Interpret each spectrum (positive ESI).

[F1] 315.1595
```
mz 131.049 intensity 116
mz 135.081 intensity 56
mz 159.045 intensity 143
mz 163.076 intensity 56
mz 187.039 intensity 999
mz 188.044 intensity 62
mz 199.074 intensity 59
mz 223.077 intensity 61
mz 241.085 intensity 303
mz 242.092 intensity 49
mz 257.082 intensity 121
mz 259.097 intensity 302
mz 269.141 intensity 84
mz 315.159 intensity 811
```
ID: Ion C19H23O4+, likely [M+H]+ of C19H22O4; structure open. Class: Coumarins and derivatives. (p = 0.98). Retention 5.6 min.

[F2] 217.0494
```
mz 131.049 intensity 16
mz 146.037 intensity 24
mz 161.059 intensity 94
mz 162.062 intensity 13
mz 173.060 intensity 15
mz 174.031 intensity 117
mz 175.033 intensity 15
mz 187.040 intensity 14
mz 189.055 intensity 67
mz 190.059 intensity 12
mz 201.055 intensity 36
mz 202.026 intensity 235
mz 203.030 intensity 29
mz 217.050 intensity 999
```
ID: Ion C12H9O4+, likely [M+H]+ of C12H8O4; structure open. Class: Coumarins and derivatives. (p = 1.00). Retention 6.1 min.
Structure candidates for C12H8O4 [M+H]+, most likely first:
- sphondin, COc1cc2ccc(=O)oc2c2ccoc12 (30%)
- 4-methoxyfuro[3,2-g]chromen-5-one, COc1c2ccoc2cc2occc(=O)c12 (8%)
- Isobergaptene, COc1cc2occc2c2oc(=O)ccc12 (6%)
- 3-methoxyfuro[2,3-h]chromen-2-one, COc1cc2ccc3occc3c2oc1=O (5%)
- methoxsalen, COc1c2occc2cc2ccc(=O)oc12 (4%)
- something else (47%)

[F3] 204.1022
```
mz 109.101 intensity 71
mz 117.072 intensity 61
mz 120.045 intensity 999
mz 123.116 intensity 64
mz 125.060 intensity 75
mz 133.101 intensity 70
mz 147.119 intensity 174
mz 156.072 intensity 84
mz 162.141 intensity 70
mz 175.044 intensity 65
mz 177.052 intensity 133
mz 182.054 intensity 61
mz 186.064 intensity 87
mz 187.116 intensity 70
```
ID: Composition C12H14NO2+; not identified further. (p = 0.98). Retention 6.2 min.

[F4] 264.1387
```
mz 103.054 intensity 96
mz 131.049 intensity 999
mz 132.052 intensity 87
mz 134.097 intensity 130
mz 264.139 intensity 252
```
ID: Composition C18H18NO+; not identified further. (p = 0.97). Retention 6.2 min.

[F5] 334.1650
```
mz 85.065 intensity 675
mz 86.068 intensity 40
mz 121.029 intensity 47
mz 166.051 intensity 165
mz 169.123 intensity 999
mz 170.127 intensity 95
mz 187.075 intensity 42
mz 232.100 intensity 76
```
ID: Composition C18H24NO5+; not identified further. Class: Benzene and substituted derivatives. (p = 0.99). Retention 6.5 min.

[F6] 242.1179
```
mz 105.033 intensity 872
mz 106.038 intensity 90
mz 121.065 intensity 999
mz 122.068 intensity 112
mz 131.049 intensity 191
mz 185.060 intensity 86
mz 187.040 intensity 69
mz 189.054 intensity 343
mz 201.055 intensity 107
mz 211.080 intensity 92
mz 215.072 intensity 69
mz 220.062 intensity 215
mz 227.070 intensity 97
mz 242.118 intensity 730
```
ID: Composition C15H16NO2+; not identified further. (p = 1.00). Retention 6.6 min.

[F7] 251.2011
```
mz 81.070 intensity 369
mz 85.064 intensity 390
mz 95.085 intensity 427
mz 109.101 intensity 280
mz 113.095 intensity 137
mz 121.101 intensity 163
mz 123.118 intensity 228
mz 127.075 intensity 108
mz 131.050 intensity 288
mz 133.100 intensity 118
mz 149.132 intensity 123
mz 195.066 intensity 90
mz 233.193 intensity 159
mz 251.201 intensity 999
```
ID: Composition C16H27O2+; not identified further. (p = 1.00). Retention 6.8 min.

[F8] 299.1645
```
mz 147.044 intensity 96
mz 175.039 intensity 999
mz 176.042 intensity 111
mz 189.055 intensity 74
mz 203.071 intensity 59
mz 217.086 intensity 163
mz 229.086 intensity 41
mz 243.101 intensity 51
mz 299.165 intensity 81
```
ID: Neutral formula C19H22O3 ([M+H]+); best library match 8-geranylumbelliferone, SMILES C(CC=C(C)C)C(C)=CCc1c(O)ccc2ccc(=O)oc12. Could also be ostruthin (CC(C)=CCCC(C)=CCc1cc2ccc(=O)oc2cc1O). Compound class: Lipids and lipid-like molecules > Prenol lipids. Retention 6.9 min.

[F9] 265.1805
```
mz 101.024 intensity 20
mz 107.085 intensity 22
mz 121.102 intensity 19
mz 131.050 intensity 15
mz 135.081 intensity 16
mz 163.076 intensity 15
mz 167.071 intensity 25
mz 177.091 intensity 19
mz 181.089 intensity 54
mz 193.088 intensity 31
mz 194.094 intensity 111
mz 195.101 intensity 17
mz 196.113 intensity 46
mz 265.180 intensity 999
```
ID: Ion C16H25O3+, likely [M+H]+ of C16H24O3; structure open. (p = 0.98). Retention 7.1 min.

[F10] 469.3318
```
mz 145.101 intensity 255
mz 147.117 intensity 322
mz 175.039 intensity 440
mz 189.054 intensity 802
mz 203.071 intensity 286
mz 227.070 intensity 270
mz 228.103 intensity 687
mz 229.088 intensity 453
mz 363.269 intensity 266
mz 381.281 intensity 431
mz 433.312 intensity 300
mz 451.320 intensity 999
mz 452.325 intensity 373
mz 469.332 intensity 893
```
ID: Composition C30H45O4+; not identified further. (p = 1.00). Retention 7.3 min.

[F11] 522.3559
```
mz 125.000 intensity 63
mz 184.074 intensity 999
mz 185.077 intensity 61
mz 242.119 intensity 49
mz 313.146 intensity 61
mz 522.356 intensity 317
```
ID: Composition C26H53NO7P+; not identified further. Class: Glycerophospholipids. (p = 1.00). Retention 7.4 min.

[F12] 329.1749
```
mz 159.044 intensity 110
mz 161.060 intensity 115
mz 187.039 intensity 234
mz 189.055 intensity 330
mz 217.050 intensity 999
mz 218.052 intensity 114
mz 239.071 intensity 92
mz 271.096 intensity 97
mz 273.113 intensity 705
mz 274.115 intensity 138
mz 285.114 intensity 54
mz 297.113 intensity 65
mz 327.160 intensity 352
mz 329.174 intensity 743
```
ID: Ion C20H25O4+, likely [M+H]+ of C20H24O4; structure open. (p = 0.99). Retention 7.5 min.

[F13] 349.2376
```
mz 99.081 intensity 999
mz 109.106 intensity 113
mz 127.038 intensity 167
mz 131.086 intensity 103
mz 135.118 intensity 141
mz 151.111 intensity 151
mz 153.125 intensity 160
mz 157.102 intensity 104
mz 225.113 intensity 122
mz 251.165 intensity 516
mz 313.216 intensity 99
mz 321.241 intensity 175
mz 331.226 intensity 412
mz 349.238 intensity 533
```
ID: Composition C21H33O4+; not identified further. (p = 0.99). Retention 7.7 min.

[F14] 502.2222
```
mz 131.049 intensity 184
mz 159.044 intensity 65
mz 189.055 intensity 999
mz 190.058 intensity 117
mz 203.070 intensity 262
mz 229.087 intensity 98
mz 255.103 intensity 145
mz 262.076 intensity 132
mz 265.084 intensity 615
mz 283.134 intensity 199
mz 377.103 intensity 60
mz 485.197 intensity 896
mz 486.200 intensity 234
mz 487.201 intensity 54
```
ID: Ion C30H32NO6+, likely [M+NH4]+ of C30H28O6; structure open. Class: Coumarins and derivatives. (p = 0.99). Retention 7.8 min.

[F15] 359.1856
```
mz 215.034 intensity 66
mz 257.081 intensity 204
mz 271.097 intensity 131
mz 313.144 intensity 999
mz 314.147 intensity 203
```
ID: Ion C21H27O5+, likely [M+H]+ of C21H26O5; structure open. Class: Coumarins and derivatives. (p = 0.97). Retention 8.0 min.

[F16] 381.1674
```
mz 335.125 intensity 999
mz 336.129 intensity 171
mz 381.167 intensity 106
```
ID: Ion C21H26NaO5+, likely [M+Na]+ of C21H26O5; structure open. (p = 0.91). Retention 8.0 min.

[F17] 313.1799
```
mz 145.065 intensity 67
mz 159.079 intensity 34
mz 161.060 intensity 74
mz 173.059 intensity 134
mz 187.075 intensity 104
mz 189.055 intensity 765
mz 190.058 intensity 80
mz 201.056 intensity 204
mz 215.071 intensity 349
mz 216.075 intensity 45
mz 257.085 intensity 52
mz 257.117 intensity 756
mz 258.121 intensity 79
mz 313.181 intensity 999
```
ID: Ion C20H25O3+, likely [M+H]+ of C20H24O3; structure open. (p = 0.96). Retention 8.5 min.

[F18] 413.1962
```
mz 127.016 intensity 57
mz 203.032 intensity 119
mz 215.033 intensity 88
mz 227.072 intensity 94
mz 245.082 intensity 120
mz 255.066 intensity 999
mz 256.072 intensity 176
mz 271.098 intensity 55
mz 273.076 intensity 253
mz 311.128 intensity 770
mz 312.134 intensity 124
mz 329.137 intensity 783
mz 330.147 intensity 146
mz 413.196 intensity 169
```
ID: Composition C24H29O6+; not identified further. (p = 0.96). Retention 8.9 min.

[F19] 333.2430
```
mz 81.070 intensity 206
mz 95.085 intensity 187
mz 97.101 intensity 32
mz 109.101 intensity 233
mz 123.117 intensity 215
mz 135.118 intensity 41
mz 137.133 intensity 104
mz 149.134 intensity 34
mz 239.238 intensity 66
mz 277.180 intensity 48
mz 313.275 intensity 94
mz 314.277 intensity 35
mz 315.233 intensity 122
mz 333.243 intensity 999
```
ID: Composition C21H33O3+; not identified further. (p = 0.99). Retention 9.1 min.

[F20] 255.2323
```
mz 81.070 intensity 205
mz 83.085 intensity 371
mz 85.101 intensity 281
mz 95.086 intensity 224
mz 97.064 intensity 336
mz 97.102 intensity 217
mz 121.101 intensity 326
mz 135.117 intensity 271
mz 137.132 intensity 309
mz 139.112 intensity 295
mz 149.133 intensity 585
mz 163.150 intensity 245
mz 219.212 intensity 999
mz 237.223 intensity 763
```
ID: Composition C16H31O2+; not identified further. (p = 1.00). Retention 9.1 min.

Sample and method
Source: Citrus sinensis
Acquired on: maXis 4G
Preparation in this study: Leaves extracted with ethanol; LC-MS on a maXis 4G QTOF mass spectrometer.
Extract: ethanol
Method: maXis 4G LC-MS
Material: leaf
Project: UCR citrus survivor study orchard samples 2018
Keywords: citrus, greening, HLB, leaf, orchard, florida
